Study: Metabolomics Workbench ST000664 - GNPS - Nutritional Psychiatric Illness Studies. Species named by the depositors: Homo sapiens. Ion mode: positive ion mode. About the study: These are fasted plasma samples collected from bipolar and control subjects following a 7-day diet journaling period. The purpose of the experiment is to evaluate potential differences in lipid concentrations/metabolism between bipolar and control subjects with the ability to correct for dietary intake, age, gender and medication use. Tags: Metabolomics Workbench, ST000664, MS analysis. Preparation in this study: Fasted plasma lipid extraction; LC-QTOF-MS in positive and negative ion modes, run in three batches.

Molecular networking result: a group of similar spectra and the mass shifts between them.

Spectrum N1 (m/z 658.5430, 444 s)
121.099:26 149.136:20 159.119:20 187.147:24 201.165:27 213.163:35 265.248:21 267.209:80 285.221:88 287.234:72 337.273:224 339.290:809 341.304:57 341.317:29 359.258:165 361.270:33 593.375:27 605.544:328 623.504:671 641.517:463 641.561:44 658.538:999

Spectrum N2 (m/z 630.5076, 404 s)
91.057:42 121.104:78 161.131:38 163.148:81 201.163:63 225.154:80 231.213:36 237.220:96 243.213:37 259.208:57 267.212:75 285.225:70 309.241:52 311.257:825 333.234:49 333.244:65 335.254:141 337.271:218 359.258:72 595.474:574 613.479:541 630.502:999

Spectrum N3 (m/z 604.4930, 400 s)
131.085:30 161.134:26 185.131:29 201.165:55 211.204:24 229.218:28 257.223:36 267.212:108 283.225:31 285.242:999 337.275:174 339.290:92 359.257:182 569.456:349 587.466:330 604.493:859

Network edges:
N1 vs N3: delta m/z 54.050, +C4H6
N2 vs N3: delta m/z 26.015, +C2H2

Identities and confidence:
N1: Likely formula C41H68O5 ([M+NH4]+, ion C41H72NO5+). Likely class: Glycerolipids.
N3: Head-group and chain ions give diacylglycerol: DG 14:0_20:5, C37H62O5, [M+NH4]+.
N2: Level 3: DG 16:1_20:5 | C39H64O5 | [M+NH4]+. Double-bond positions are not determined.
